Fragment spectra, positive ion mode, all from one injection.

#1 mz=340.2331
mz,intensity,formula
59.0496,83,C3H7O+
60.0530,2,
69.0702,2,
70.0655,3,
72.0811,2,
84.0812,2,
86.0965,5,
89.0597,2,
103.0754,18,C5H11O2+
117.0911,6,C6H13O2+
131.0704,100,C6H11O3+
132.0739,5,
189.1127,3,
226.1046,2,
323.2077,6,C15H31O7+ (NH3 lost)
Call: Ion C15H34NO7+, likely [M+NH4]+ of C15H30O7; structure open. Likely class: Organooxygen compounds. Eluted at 2.5 min.
Possible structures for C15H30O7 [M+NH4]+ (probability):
CC(O)COC(C)COC(C)COC(C)COC(C)C(=O)O (in silico), p=17%
something else, p=83%

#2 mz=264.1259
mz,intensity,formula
56.0500,27,C3H6N+
61.0111,7,C2H5S+
69.0702,6,
70.0655,3,
72.0812,4,
86.0966,3,
102.0552,7,C4H8NO2+
104.0529,100,C4H10NS+
114.0914,5,
122.0543,3,
122.0608,3,
122.0714,8,
133.0319,36,C5H9O2S+
150.0585,68,C5H12NO2S+
152.1068,2,
168.0599,4,
170.1175,7,C9H16NO2+ (C2H6O2S lost)
198.1131,5,
216.1234,26,C10H18NO4+ (CH4S lost)
218.1212,13,C10H20NO2S+ (CH2O2 lost)
Call: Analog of Met-C4:0 (CCCC(=O)NC(CCSC)C(=O)O); mass difference +44.0262, +C2H4O. Likely C11H21NO4S, observed as [M+H]+. Treat the relationship as a lead only. Eluted at 2.5 min.

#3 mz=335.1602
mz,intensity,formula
55.0548,12,C4H7+
70.0656,6,C4H8N+
72.0812,5,C4H10N+
81.0703,2,
83.0495,2,
83.0857,23,C6H11+
84.0809,3,
86.0967,15,C5H12N+
94.0653,5,C6H8N+
95.0859,2,
97.0652,3,
116.0707,3,
120.0811,6,C8H10N+
126.0915,62,C7H12NO+
136.0758,24,C8H10NO+
148.0760,8,C9H10NO+
154.0864,7,C8H12NO2+
164.0711,9,C9H10NO2+
166.0867,8,C9H12NO2+
182.0814,6,C9H12NO3+
229.1342,9,C14H17N2O+
243.1131,17,C14H15N2O2+ (C3H8O3 lost)
247.1001,5,
257.1286,80,C15H17N2O2+ (C2H6O3 lost)
258.1324,5,
271.1440,6,C16H19N2O2+ (CH2O2 + H2O lost)
275.0825,6,
275.1389,20,C15H19N2O3+ (C2H4O2 lost)
285.1232,100,C16H17N2O3+ (CH6O2 lost)
286.1264,8,
289.1543,15,C16H21N2O3+ (CH2O2 lost)
290.0504,2,
303.1334,59,C16H19N2O4+ (CH4O lost)
304.1361,3,
317.1498,21,C17H21N2O4+ (H2O lost)
317.1827,2,
Call: Ion C17H23N2O5+, likely [M+H]+ of C17H22N2O5; structure open. Eluted at 2.5 min.

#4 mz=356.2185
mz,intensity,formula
59.0498,4,C3H7O+
69.0702,11,C5H9+
70.0655,16,C4H8N+
72.0811,9,C4H10N+
73.0289,5,C3H5O2+
83.0494,6,C5H7O+
83.0605,4,C4H7N2+
84.0447,21,C4H6NO+
84.0809,18,C5H10N+
86.0966,100,C5H12N+
87.0920,7,C4H11N2+
89.0598,16,
97.0649,77,C6H9O+
101.0714,5,C4H9N2O+
102.0553,4,C4H8NO2+
114.0915,30,C6H12NO+
116.0708,11,C5H10NO2+
126.0919,5,C7H12NO+
130.0501,60,C5H8NO3+
132.1021,7,C6H14NO2+
133.0860,9,
140.1077,5,C8H14NO+
147.0765,88,C5H11N2O3+
148.0610,2,
161.0925,2,
168.1385,27,C10H18NO+
180.1390,4,C11H18NO+
182.1542,96,C11H20NO+
189.1241,4,C8H17N2O3+
196.1332,13,C11H18NO2+
197.1292,8,C10H17N2O2+
198.1125,9,C10H16NO3+
210.1492,19,C12H20NO2+
225.1237,12,C11H17N2O3+
240.1710,22,C12H22N3O2+
356.2234,4,
Call: Ion C17H30N3O5+, likely [M+H]+ of C17H29N3O5; structure open. Eluted at 2.6 min.

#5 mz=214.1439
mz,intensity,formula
55.0547,14,C4H7+
57.0704,5,C4H9+
69.0702,71,C5H9+
72.0811,100,C4H10N+
74.0238,4,
83.0493,26,C5H7O+
84.0525,3,
84.0809,4,C5H10N+
86.0966,56,C5H12N+
97.0648,3,C6H9O+
98.0601,2,C5H8NO+
112.0757,4,
116.0709,4,
118.0863,69,C5H12NO2+ (C6H8O lost)
130.0864,7,C6H12NO2+ (C5H8O lost)
132.1021,15,
168.1385,32,C10H18NO+ (CH2O2 lost)
169.1424,2,
196.1330,3,C11H18NO2+ (H2O lost)
196.2061,6,
214.1435,30,precursor
Call: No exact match. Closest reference: a known compound, CCCCC(=O)NC(CCC)C(=O)O ([M+H]+ 202.1438), shifted by +12.0000 (+C). So [M+H]+ of C11H19NO3. The scaffold is a hypothesis. Eluted at 2.6 min.

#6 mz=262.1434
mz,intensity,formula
69.0702,27,C5H9+
70.0655,2,
86.0966,8,C5H12N+
91.0542,4,
97.0648,3,
105.0700,3,
115.0392,3,
120.0809,100,C8H10N+
121.0840,4,
131.0496,3,
146.0606,4,C9H8NO+
149.0600,3,
157.0862,5,C8H13O3+
157.1009,2,
166.0864,71,C9H12NO2+ (C6H8O lost)
167.0902,2,
216.1384,8,C14H18NO+ (CH2O2 lost)
235.0863,2,
243.1130,5,
244.0526,9,
244.1154,2,
262.1421,5,precursor
Call: Ion C15H20NO3+, likely [M+H]+ of C15H19NO3; structure open. Eluted at 2.6 min.

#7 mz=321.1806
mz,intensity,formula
55.0547,13,C4H7+
67.0547,4,
70.0654,16,C4H8N+
83.0858,17,C6H11+
84.0808,27,C5H10N+
86.0966,25,C5H12N+
95.0854,6,C7H11+
97.0648,12,C6H9O+
99.0803,8,C6H11O+
102.0916,18,C5H12NO+
108.0808,59,C7H10N+
110.0716,7,
113.0595,11,C6H9O2+
116.0705,8,C5H10NO2+
120.0576,8,
120.0812,7,C8H10N+
126.0916,44,C7H12NO+
127.0754,6,C7H11O2+
136.0758,20,C8H10NO+
140.0687,4,
150.0916,81,C9H12NO+
151.0951,10,
168.1021,100,C9H14NO2+
178.0865,59,C10H12NO2+
196.0969,26,C10H14NO3+
197.1170,8,C11H17O3+
208.0947,7,
213.1598,35,C11H21N2O2+
214.1636,9,
222.1102,12,
231.1258,24,C14H17NO2+•
233.1241,7,
275.1755,35,C16H23N2O2+ (CH2O2 lost)
293.1861,8,C16H25N2O3+ (CO lost)
303.1691,32,C17H23N2O3+ (H2O lost)
321.1794,46,precursor
Call: Ion C17H25N2O4+, likely [M+H]+ of C17H24N2O4; structure open. Eluted at 2.6 min.

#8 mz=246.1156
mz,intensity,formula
55.0184,17,C3H3O+
56.0500,22,C3H6N+
59.0497,3,
61.0110,6,C2H5S+
69.0702,100,C5H9+
70.0655,5,C4H8N+
72.0812,6,C4H10N+
86.0966,72,C5H12N+
87.0443,2,
87.1002,3,
97.0649,37,C6H9O+
102.0551,3,
103.0543,3,
104.0529,78,C4H10NS+
113.0600,3,
115.0212,6,C5H7OS+
122.0605,3,
122.0965,3,
124.0871,4,
131.0493,32,C9H7O+
132.1020,10,C6H14NO2+
133.0320,25,C5H9O2S+
150.0585,71,C5H12NO2S+ (C6H8O lost)
152.1071,8,C9H14NO+ (C2H6O2S lost)
154.0653,9,
182.0602,84,
183.0643,4,
186.0920,4,
198.1127,28,C10H16NO3+ (CH4S lost)
200.1098,12,C10H18NOS+ (CH2O2 lost)
200.1647,19,
228.1038,3,
228.1596,2,
246.1152,11,precursor
Call: Ion C11H20NO3S+, likely [M+H]+ of C11H19NO3S; structure open. Likely class: Carboxylic acids and derivatives. Eluted at 2.6 min.
Possible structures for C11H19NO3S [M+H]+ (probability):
CCCC=CC(=O)NC(CCSC)C(=O)O (in silico), p=16%
something else, p=84%

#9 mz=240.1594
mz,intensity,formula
55.0548,3,
84.0809,3,
89.0598,9,
107.0496,5,C7H7O+
107.0857,3,
109.1011,5,C8H13+
117.0698,4,
119.0856,3,
123.0799,3,
133.0860,4,
159.1170,33,C12H15+ (CH7NO3 lost)
163.0755,52,C10H11O2+ (C3H11NO lost)
177.0911,4,C11H13O2+ (C2H9NO lost)
205.1225,100,C13H17O2+ (H2O + NH3 lost)
206.1268,6,
222.1486,6,C13H20NO2+ (H2O lost)
222.2213,4,
240.1606,8,precursor
Call: The ion is C13H22NO3+. Likely class: Phenylpropanoic acids. Eluted at 2.6 min.

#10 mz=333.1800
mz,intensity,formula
55.0548,2,
56.0500,23,C3H6N+
69.0703,2,
70.0654,9,C4H8N+
72.0811,15,C4H10N+
81.0701,5,C6H9+
84.0809,2,
86.0967,11,C5H12N+
91.0542,2,
95.0490,2,
95.0855,3,
97.0647,2,
99.0439,4,C5H7O2+
107.0855,2,
116.0705,9,C5H10NO2+
118.0864,73,C5H12NO2+
119.0901,7,
120.0809,5,C8H10N+
121.0646,5,C8H9O+
123.1169,12,C9H15+
124.1122,74,C8H14N+
125.1157,8,
138.0526,33,C5H9NNaO2+
144.1024,2,
159.0779,2,
186.1490,2,
187.1521,2,
234.1105,19,C11H17NNaO3+ (C5H9NO lost)
236.1258,37,C11H19NNaO3+ (C5H7NO lost)
237.1284,2,
256.1544,14,C13H22NO4+ (C3H4NNa lost)
257.1572,2,
269.1545,5,
287.1656,5,
288.1117,2,
333.1783,100,precursor
Call: Ion C16H26N2NaO4+, likely [M+Na]+ of C16H26N2O4; structure open. Eluted at 2.7 min.

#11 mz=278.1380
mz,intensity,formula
70.0655,100,C4H8N+
84.0810,8,C5H10N+
103.0542,3,
119.0491,2,
121.0649,8,C8H9O+
128.0708,19,C6H10NO2+
130.0864,61,C6H12NO2+
131.0493,11,C9H7O+
147.0442,34,C9H7O2+
202.1187,2,
218.1178,22,C13H16NO2+ (C2H4O2 lost)
232.1334,4,
260.1283,2,
278.1386,13,precursor
Call: Ion C15H20NO4+, likely [M+H]+ of C15H19NO4; structure open. Eluted at 2.7 min.
Possible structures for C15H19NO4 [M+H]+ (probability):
COC(=O)C1CCCN1C(=O)C(O)Cc1ccccc1 (in silico), p=21%
something else, p=79%

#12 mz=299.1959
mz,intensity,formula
55.0185,2,
69.0702,10,C5H9+
70.0656,3,
72.0812,3,
84.0447,4,
86.0966,100,C5H12N+
132.1021,17,C6H14NO2+
140.1071,70,C8H14NO+
141.1104,2,
163.0755,3,
168.1022,10,C9H14NO2+
182.1542,42,C11H20NO+
210.1490,10,C12H20NO2+ (C3H7NO2 lost)
236.1648,2,
Call: Ion C15H27N2O4+, likely [M+H]+ of C15H26N2O4; structure open. Likely class: Carboxylic acids and derivatives. Eluted at 2.7 min.

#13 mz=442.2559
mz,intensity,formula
55.0547,5,C4H7+
59.0496,12,C3H7O+
69.0702,5,C5H9+
70.0655,10,C4H8N+
72.0811,100,C4H10N+
73.0844,2,
83.0493,7,C5H7O+
86.0965,87,C5H12N+
87.0997,2,
89.0597,3,
97.0648,64,C6H9O+
102.0916,2,
116.0706,4,C5H10NO2+
117.0547,17,C5H9O3+
120.0808,19,C8H10N+
130.0500,5,C5H8NO3+
131.0702,3,
133.0609,3,
148.0605,39,C5H10NO4+
154.1225,4,C9H16NO+
166.0866,2,
168.1384,79,C10H18NO+
169.1419,3,
182.1177,5,C10H16NO2+
186.1492,2,
196.1332,54,C11H18NO2+
197.1365,3,
216.1387,6,C14H18NO+
229.1174,2,
229.1542,3,
234.1491,6,C14H20NO2+
247.1289,78,C10H19N2O5+
248.1304,4,
261.1434,3,
Call: Ion C21H36N3O7+, likely [M+H]+ of C21H35N3O7; structure open. Eluted at 2.7 min.

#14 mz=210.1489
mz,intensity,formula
69.0702,11,C5H9+
81.0701,4,
86.0966,58,C5H12N+
93.0702,5,C7H9+
95.0493,4,
95.0858,6,C7H11+
97.0649,100,C6H9O+
107.0856,4,C8H11+
109.0651,7,C7H9O+
109.1012,3,
119.0856,3,
120.0809,11,C8H10N+ (C4H10O2 lost)
121.1013,3,
124.0759,24,C7H10NO+ (C5H10O lost)
133.1010,7,C10H13+ (C2H7NO2 lost)
135.0806,7,C9H11O+ (C3H9NO lost)
147.1168,6,C11H15+ (CH5NO2 lost)
150.0661,7,
151.1121,4,C10H15O+ (C2H5NO lost)
168.0769,13,
177.0653,7,
182.1541,29,C11H20NO+ (CO lost)
193.0611,4,
193.1227,5,C12H17O2+ (NH3 lost)
210.1474,8,precursor
Call: The ion is C12H20NO2+. Likely class: Carboxylic acids and derivatives. Eluted at 2.7 min.

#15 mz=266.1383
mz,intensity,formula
55.0548,5,C4H7+
72.0811,100,C4H10N+
86.0968,2,
87.0441,11,C4H7O2+
105.0703,3,
107.0497,3,
118.0863,18,C5H12NO2+
120.0808,56,C8H10N+
121.0649,6,C8H9O+
121.0849,2,
122.0606,2,
122.0717,4,
126.0919,2,
166.0865,17,C9H12NO2+
203.1076,2,
220.1334,60,C13H18NO2+ (CH2O2 lost)
221.1371,4,
235.0602,17,
247.1704,3,
248.1299,2,
Call: The ion is C14H20NO4+. Likely class: Carboxylic acids and derivatives. Eluted at 2.7 min.

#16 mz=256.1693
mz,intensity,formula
69.0702,2,
83.0493,4,C5H7O+
89.0598,3,
97.0648,3,
112.1120,3,
114.0914,35,C6H12NO+
120.0808,9,C8H10N+
159.0683,3,
167.0856,100,C13H11+ (C4H11NO lost)
168.0892,5,
210.0682,10,
214.1037,3,
238.2166,9,
Call: The ion is C17H22NO+. Eluted at 2.7 min.

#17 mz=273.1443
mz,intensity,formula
67.0546,22,C5H7+
69.0702,12,C5H9+
70.0655,3,
79.0544,3,
81.0337,2,
81.0701,5,C6H9+
84.0809,5,C5H10N+
85.0650,2,
86.0965,25,C5H12N+
95.0857,3,
97.0649,100,C6H9O+
100.1124,5,C6H14N+
102.0552,5,C4H8NO2+
110.0966,5,C7H12N+
120.0805,6,C8H10N+
121.1016,3,
124.1119,2,
131.0814,12,C5H11N2O2+
142.0500,7,C6H8NO3+
142.1225,2,
148.0759,8,C9H10NO+
177.0877,2,
212.1650,2,
227.1394,23,C11H19N2O3+ (CH2O2 lost)
255.1400,2,
273.1411,2,
Call: Ion C12H21N2O5+, likely [M+H]+ of C12H20N2O5; structure open. Eluted at 2.8 min.

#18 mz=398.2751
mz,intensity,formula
59.0496,80,C3H7O+
103.0754,16,C5H11O2+
117.0910,6,C6H13O2+
131.0704,100,C6H11O3+
132.0737,3,
175.1331,3,
189.1120,4,
381.2490,3,
Call: Ion C18H40NO8+, likely [M+NH4]+ of C18H36O8; structure open. Likely class: Organooxygen compounds. Eluted at 2.8 min.
Possible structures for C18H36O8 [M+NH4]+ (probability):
CC(O)COC(C)COC(C)COC(C)COC(C)COC(C)C(=O)O (in silico), p=20%
CC(O)COC(C)COC(C)COC(C)C(=O)OC(C)COC(C)CO, p=3%
something else, p=77%

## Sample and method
Source given for the study: environmental samples
MS platform: Q Exactive
Study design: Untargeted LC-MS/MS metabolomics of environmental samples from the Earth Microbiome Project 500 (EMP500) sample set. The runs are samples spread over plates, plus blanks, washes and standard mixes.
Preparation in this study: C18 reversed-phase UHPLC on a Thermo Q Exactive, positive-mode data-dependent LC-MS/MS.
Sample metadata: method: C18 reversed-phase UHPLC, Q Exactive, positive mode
Study: EMP 500 Metabolomics
Keywords: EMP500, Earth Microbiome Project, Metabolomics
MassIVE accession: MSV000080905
